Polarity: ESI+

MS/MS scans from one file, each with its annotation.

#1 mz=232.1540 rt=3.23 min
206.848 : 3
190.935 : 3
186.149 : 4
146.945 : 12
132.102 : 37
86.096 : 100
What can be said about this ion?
Ion formula C11H22NO4+; adduct and structure open. Class: Carboxylic acids and derivatives.
Peak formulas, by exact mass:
86.096 C5H12N+
132.102 C6H14NO2+
186.149 C10H20NO2+ (CH2O2 lost)

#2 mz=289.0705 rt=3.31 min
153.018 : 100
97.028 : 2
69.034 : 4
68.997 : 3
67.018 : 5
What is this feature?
Ion C15H13O6+, likely [M+H]+ of C15H12O6; structure open. Class: Flavonoids.
Peak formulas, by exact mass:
67.018 C4H3O+
153.018 C7H5O4+
Ranked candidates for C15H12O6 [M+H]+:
steppogenin, O=C1CC(c2ccc(O)cc2O)Oc2cc(O)cc(O)c21 (0.12)
none of these (0.88)

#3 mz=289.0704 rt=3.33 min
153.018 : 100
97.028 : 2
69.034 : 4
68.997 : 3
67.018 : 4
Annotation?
Ion C15H13O6+, likely [M+H]+ of C15H12O6; structure open. Class: Flavonoids.
Peak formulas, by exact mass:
67.018 C4H3O+
153.018 C7H5O4+
Ranked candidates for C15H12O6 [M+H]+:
steppogenin, O=C1CC(c2ccc(O)cc2O)Oc2cc(O)cc(O)c21 (0.12)
none of these (0.88)

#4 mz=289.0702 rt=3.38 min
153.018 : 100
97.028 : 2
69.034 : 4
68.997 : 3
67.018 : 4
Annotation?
Ion C15H13O6+, likely [M+H]+ of C15H12O6; structure open. Class: Flavonoids.
Peak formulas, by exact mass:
67.018 C4H3O+
69.034 C4H5O+
153.018 C7H5O4+
Ranked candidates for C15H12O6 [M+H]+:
steppogenin, O=C1CC(c2ccc(O)cc2O)Oc2cc(O)cc(O)c21 (0.12)
none of these (0.88)

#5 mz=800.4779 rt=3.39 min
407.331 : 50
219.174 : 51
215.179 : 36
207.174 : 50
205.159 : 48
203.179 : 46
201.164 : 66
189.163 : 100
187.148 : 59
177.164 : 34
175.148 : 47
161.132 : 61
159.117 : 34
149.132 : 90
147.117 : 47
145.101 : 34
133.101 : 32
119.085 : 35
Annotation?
3-Ara-28-Glc-Bayogenin, CC1(C)CCC2(C(=O)OC3OC(CO)C(O)C(O)C3O)CCC3(C)C(=CCC4C5(C)CC(O)C(OC6OCC(O)C(O)C6O)C(C)(CO)C5CCC43C)C2C1 or a close isomer (C41H66O14, [M+NH4]+). Class: Prenol lipids.
Peak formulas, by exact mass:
119.085 C9H11+
133.101 C10H13+
145.101 C11H13+
147.117 C11H15+
149.132 C11H17+
159.117 C12H15+
161.132 C12H17+
175.148 C13H19+
177.164 C13H21+
187.148 C14H19+
189.163 C14H21+
201.164 C15H21+
203.179 C15H23+
205.159 C14H21O+
207.174 C14H23O+
215.179 C16H23+
219.174 C15H23O+
407.331 C29H43O+

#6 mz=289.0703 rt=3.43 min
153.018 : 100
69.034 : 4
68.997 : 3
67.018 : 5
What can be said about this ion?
Ion C15H13O6+, likely [M+H]+ of C15H12O6; structure open. Class: Flavonoids.
Peak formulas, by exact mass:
67.018 C4H3O+
153.018 C7H5O4+
Ranked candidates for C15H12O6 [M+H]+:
steppogenin, O=C1CC(c2ccc(O)cc2O)Oc2cc(O)cc(O)c21 (0.12)
none of these (0.88)

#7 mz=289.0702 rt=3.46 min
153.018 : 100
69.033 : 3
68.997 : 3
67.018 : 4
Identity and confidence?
Ion C15H13O6+, likely [M+H]+ of C15H12O6; structure open. Class: Flavonoids.
Peak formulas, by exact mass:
153.018 C7H5O4+
Ranked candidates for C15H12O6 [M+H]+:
steppogenin, O=C1CC(c2ccc(O)cc2O)Oc2cc(O)cc(O)c21 (0.12)
none of these (0.88)

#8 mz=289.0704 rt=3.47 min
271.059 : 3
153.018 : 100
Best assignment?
Ion formula C15H13O6+; adduct and structure open.
Peak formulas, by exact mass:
153.018 C7H5O4+
Ranked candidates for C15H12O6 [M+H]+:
Dihydrokaempferol, O=C1c2c(O)cc(O)cc2OC(c2ccc(O)cc2)C1O (0.11)
steppogenin, O=C1CC(c2ccc(O)cc2O)Oc2cc(O)cc(O)c21 (0.03)
none of these (0.86)

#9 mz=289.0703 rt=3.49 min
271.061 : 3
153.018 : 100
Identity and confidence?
Ion formula C15H13O6+; adduct and structure open.
Peak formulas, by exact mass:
153.018 C7H5O4+
Ranked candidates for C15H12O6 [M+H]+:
Dihydrokaempferol, O=C1c2c(O)cc(O)cc2OC(c2ccc(O)cc2)C1O (0.11)
steppogenin, O=C1CC(c2ccc(O)cc2O)Oc2cc(O)cc(O)c21 (0.03)
none of these (0.86)

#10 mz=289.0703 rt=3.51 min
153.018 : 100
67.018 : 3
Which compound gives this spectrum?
Ion C15H13O6+, likely [M+H]+ of C15H12O6; structure open. Class: Flavonoids.
Peak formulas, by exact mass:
153.018 C7H5O4+
Ranked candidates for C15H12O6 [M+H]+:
steppogenin, O=C1CC(c2ccc(O)cc2O)Oc2cc(O)cc(O)c21 (0.12)
none of these (0.88)

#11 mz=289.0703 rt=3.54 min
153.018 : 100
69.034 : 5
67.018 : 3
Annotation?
Ion C15H13O6+, likely [M+H]+ of C15H12O6; structure open. Class: Flavonoids.
Peak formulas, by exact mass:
69.034 C4H5O+
153.018 C7H5O4+
Ranked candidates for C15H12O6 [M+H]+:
steppogenin, O=C1CC(c2ccc(O)cc2O)Oc2cc(O)cc(O)c21 (0.12)
none of these (0.88)

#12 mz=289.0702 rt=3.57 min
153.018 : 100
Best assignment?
Ion formula C15H13O6+; adduct and structure open.
Peak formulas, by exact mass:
153.018 C7H5O4+
Ranked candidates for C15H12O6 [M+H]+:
Dihydrokaempferol, O=C1c2c(O)cc(O)cc2OC(c2ccc(O)cc2)C1O (0.14)
steppogenin, O=C1CC(c2ccc(O)cc2O)Oc2cc(O)cc(O)c21 (0.05)
2-hydroxynaringenin, O=C1CC(O)(c2ccc(O)cc2)Oc2cc(O)cc(O)c21 (0.03)
none of these (0.78)

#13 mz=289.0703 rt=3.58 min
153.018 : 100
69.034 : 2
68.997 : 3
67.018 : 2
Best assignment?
Ion C15H13O6+, likely [M+H]+ of C15H12O6; structure open. Class: Flavonoids.
Peak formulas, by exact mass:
153.018 C7H5O4+
Ranked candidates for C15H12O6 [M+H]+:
steppogenin, O=C1CC(c2ccc(O)cc2O)Oc2cc(O)cc(O)c21 (0.12)
none of these (0.88)

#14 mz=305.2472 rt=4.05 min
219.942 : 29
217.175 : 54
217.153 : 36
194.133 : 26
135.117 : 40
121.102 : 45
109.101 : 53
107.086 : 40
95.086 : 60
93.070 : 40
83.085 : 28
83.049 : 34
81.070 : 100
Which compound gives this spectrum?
Ion formula C20H33O2+; adduct and structure open.
Peak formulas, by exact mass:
81.070 C6H9+
83.049 C5H7O+
83.085 C6H11+
93.070 C7H9+
95.086 C7H11+
107.086 C8H11+
109.101 C8H13+
121.102 C9H13+
135.117 C10H15+

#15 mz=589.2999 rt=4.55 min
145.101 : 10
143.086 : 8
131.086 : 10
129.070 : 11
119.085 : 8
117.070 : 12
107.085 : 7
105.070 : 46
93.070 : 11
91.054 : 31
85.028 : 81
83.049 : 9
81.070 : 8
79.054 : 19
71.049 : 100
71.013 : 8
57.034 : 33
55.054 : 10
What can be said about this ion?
Ion formula C32H45O10+; adduct and structure open.
Peak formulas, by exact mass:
55.054 C4H7+
57.034 C3H5O+
71.013 C3H3O2+
71.049 C4H7O+
79.054 C6H7+
81.070 C6H9+
83.049 C5H7O+
85.028 C4H5O2+
91.054 C7H7+
93.070 C7H9+
105.070 C8H9+
107.085 C8H11+
117.070 C9H9+
119.085 C9H11+
129.070 C10H9+
131.086 C10H11+
143.086 C11H11+
145.101 C11H13+

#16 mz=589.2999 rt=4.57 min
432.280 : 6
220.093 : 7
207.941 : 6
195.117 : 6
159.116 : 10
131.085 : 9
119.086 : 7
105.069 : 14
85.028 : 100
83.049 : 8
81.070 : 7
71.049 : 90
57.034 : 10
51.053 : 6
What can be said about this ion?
Ion formula C32H45O10+; adduct and structure open.
Peak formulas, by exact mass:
57.034 C3H5O+
71.049 C4H7O+
81.070 C6H9+
83.049 C5H7O+
85.028 C4H5O2+
105.069 C8H9+
119.086 C9H11+
131.085 C10H11+
159.116 C12H15+
195.117 C15H15+
Ranked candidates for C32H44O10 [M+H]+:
CC(=O)OC1C(c2ccc(=O)oc2)C2(C)CCC3C(CCC4CC(OC5OC(C)C(O)C(O)C5O)CCC43C)C23OC13 (in silico) (0.07)
CC(=O)OC1CC2C(CCC3=CC(OC4OC(C)C(O)C(O)C4O)CCC32C)C2(O)CCC(c3ccc(=O)oc3)C12C (0.03)
none of these (0.90)

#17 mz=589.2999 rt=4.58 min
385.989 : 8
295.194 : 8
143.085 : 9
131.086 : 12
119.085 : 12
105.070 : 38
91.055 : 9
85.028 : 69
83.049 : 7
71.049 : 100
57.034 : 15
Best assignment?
Ion formula C32H45O10+; adduct and structure open.
Peak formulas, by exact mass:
57.034 C3H5O+
71.049 C4H7O+
83.049 C5H7O+
85.028 C4H5O2+
91.055 C7H7+
105.070 C8H9+
119.085 C9H11+
131.086 C10H11+
143.085 C11H11+
Ranked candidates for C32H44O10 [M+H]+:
CC(=O)OC1C(c2ccc(=O)oc2)C2(C)CCC3C(CCC4CC(OC5OC(C)C(O)C(O)C5O)CCC43C)C23OC13 (in silico) (0.07)
CC(=O)OC1CC2C(CCC3=CC(OC4OC(C)C(O)C(O)C4O)CCC32C)C2(O)CCC(c3ccc(=O)oc3)C12C (0.03)
none of these (0.90)

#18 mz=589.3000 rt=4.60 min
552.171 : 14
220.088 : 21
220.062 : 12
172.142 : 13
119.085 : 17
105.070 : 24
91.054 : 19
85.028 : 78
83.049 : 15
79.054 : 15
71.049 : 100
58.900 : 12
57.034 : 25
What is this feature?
Ion formula C32H45O10+; adduct and structure open.
Peak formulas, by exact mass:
57.034 C3H5O+
71.049 C4H7O+
79.054 C6H7+
83.049 C5H7O+
85.028 C4H5O2+
91.054 C7H7+
105.070 C8H9+
119.085 C9H11+
220.088 C16H12O+•
Ranked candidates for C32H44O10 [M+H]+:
CC(=O)OC1C(c2ccc(=O)oc2)C2(C)CCC3C(CCC4CC(OC5OC(C)C(O)C(O)C5O)CCC43C)C23OC13 (in silico) (0.07)
CC(=O)OC1CC2C(CCC3=CC(OC4OC(C)C(O)C(O)C4O)CCC32C)C2(O)CCC(c3ccc(=O)oc3)C12C (0.03)
none of these (0.90)

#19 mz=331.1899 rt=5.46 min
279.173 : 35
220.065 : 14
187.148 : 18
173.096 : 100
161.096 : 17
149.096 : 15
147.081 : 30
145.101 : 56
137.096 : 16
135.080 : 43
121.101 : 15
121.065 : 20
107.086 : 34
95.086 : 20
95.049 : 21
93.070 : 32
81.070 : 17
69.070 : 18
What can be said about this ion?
Ion formula C20H27O4+; adduct and structure open.
Peak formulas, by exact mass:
69.070 C5H9+
81.070 C6H9+
93.070 C7H9+
95.049 C6H7O+
95.086 C7H11+
107.086 C8H11+
121.065 C8H9O+
121.101 C9H13+
135.080 C9H11O+
137.096 C9H13O+
145.101 C11H13+
147.081 C10H11O+
149.096 C10H13O+
161.096 C11H13O+
173.096 C12H13O+
187.148 C14H19+

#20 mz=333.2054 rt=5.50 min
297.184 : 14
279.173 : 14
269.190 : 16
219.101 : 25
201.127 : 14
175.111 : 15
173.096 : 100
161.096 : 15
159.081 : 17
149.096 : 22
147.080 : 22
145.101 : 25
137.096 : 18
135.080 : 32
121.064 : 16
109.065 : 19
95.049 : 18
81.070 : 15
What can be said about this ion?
Ion C20H29O4+, likely [M+H]+ of C20H28O4; structure open. Class: Prenol lipids.
Peak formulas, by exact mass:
81.070 C6H9+
95.049 C6H7O+
109.065 C7H9O+
121.064 C8H9O+
135.080 C9H11O+
137.096 C9H13O+
145.101 C11H13+
147.080 C10H11O+
149.096 C10H13O+
159.081 C11H11O+
161.096 C11H13O+
173.096 C12H13O+
175.111 C12H15O+
201.127 C14H17O+
219.101 C13H15O3+
269.190 C19H25O+ (CH2O2 + H2O lost)
279.173 C20H23O+ (3 H2O lost)
297.184 C20H25O2+ (2 H2O lost)

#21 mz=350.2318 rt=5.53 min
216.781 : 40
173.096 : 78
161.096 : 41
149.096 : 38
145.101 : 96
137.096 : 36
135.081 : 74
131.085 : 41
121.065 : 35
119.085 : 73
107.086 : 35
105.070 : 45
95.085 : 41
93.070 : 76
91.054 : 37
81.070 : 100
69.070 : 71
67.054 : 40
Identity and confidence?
Ion C20H32NO4+, likely [M+NH4]+ of C20H28O4; structure open.
Peak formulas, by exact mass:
67.054 C5H7+
69.070 C5H9+
81.070 C6H9+
91.054 C7H7+
93.070 C7H9+
95.085 C7H11+
105.070 C8H9+
107.086 C8H11+
119.085 C9H11+
121.065 C8H9O+
131.085 C10H11+
135.081 C9H11O+
137.096 C9H13O+
145.101 C11H13+
149.096 C10H13O+
161.096 C11H13O+
173.096 C12H13O+

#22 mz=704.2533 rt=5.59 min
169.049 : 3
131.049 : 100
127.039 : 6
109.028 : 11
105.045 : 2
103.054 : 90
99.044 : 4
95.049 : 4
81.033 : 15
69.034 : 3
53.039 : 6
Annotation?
Ion C34H42NO15+, likely [M+NH4]+ of C34H38O15; structure open.
Peak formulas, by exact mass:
53.039 C4H5+
81.033 C5H5O+
99.044 C5H7O2+
103.054 C8H7+
109.028 C6H5O2+
127.039 C6H7O3+
131.049 C9H7O+

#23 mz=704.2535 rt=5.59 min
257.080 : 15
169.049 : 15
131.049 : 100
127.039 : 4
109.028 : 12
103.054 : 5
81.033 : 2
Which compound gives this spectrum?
Ion C34H42NO15+, likely [M+NH4]+ of C34H38O15; structure open.
Peak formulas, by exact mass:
103.054 C8H7+
109.028 C6H5O2+
131.049 C9H7O+
169.049 C8H9O4+
257.080 C15H13O4+
Ranked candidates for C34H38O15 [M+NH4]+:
CC(=O)OCC1OC(OC2(COC(C)=O)OC(COC(=O)C=Cc3ccccc3)C(O)C2OC(=O)C=Cc2ccccc2)C(O)C(O)C1O (0.25)
CC(=O)OCC1=CC(OC(C)=O)C2C=COC(OC3OC(COC(=O)C=Cc4ccccc4)C(OC(C)=O)C(OC(C)=O)C3OC(C)=O)C12 (0.03)
none of these (0.72)

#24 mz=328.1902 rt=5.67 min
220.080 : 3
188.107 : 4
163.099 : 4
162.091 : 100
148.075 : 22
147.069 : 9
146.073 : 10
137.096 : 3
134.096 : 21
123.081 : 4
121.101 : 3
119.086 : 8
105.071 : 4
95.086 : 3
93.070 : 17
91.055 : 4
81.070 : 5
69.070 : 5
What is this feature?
Ion formula C20H26NO3+; adduct and structure open.
Peak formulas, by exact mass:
69.070 C5H9+
81.070 C6H9+
91.055 C7H7+
93.070 C7H9+
105.071 C8H9+
119.086 C9H11+
134.096 C9H12N+
146.073 C10H10O+•
148.075 C9H10NO+
162.091 C10H12NO+

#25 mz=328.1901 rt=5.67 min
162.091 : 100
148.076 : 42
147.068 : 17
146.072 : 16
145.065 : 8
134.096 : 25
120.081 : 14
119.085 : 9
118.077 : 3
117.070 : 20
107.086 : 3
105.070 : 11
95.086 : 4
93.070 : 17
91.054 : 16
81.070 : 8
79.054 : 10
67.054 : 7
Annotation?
Ion formula C20H26NO3+; adduct and structure open.
Peak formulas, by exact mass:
67.054 C5H7+
79.054 C6H7+
81.070 C6H9+
91.054 C7H7+
93.070 C7H9+
105.070 C8H9+
117.070 C9H9+
119.085 C9H11+
120.081 C8H10N+
134.096 C9H12N+
145.065 C10H9O+
146.072 C10H10O+•
147.068 C9H9NO+•
148.076 C9H10NO+
162.091 C10H12NO+

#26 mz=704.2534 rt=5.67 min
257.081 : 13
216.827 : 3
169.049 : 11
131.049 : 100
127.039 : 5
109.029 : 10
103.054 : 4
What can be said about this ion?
Ion C34H42NO15+, likely [M+NH4]+ of C34H38O15; structure open.
Peak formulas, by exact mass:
109.029 C6H5O2+
127.039 C6H7O3+
131.049 C9H7O+
169.049 C8H9O4+
257.081 C15H13O4+
Ranked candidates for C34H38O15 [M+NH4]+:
CC(=O)OCC1OC(OC2(COC(C)=O)OC(COC(=O)C=Cc3ccccc3)C(O)C2OC(=O)C=Cc2ccccc2)C(O)C(O)C1O (0.25)
CC(=O)OCC1=CC(OC(C)=O)C2C=COC(OC3OC(COC(=O)C=Cc4ccccc4)C(OC(C)=O)C(OC(C)=O)C3OC(C)=O)C12 (0.03)
none of these (0.72)

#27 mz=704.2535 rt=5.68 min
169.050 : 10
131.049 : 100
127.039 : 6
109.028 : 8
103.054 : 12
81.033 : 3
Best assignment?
Ion C34H42NO15+, likely [M+NH4]+ of C34H38O15; structure open.
Peak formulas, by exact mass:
103.054 C8H7+
109.028 C6H5O2+
127.039 C6H7O3+
131.049 C9H7O+
169.050 C8H9O4+
Ranked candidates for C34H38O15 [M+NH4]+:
CC(=O)OCC1OC(OC2(COC(C)=O)OC(COC(=O)C=Cc3ccccc3)C(O)C2OC(=O)C=Cc2ccccc2)C(O)C(O)C1O (0.25)
CC(=O)OCC1=CC(OC(C)=O)C2C=COC(OC3OC(COC(=O)C=Cc4ccccc4)C(OC(C)=O)C(OC(C)=O)C3OC(C)=O)C12 (0.03)
none of these (0.72)

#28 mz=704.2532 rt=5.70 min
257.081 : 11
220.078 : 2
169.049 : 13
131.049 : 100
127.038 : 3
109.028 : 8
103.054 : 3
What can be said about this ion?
Ion C34H42NO15+, likely [M+NH4]+ of C34H38O15; structure open.
Peak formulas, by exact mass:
109.028 C6H5O2+
131.049 C9H7O+
169.049 C8H9O4+
257.081 C15H13O4+
Ranked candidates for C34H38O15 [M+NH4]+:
CC(=O)OCC1OC(OC2(COC(C)=O)OC(COC(=O)C=Cc3ccccc3)C(O)C2OC(=O)C=Cc2ccccc2)C(O)C(O)C1O (0.25)
CC(=O)OCC1=CC(OC(C)=O)C2C=COC(OC3OC(COC(=O)C=Cc4ccccc4)C(OC(C)=O)C(OC(C)=O)C3OC(C)=O)C12 (0.03)
none of these (0.72)

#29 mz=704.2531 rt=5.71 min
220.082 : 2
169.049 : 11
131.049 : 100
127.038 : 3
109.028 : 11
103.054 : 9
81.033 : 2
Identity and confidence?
Ion C34H42NO15+, likely [M+NH4]+ of C34H38O15; structure open.
Peak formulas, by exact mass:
103.054 C8H7+
109.028 C6H5O2+
131.049 C9H7O+
169.049 C8H9O4+
Ranked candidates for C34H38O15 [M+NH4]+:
CC(=O)OCC1OC(OC2(COC(C)=O)OC(COC(=O)C=Cc3ccccc3)C(O)C2OC(=O)C=Cc2ccccc2)C(O)C(O)C1O (0.25)
CC(=O)OCC1=CC(OC(C)=O)C2C=COC(OC3OC(COC(=O)C=Cc4ccccc4)C(OC(C)=O)C(OC(C)=O)C3OC(C)=O)C12 (0.03)
none of these (0.72)
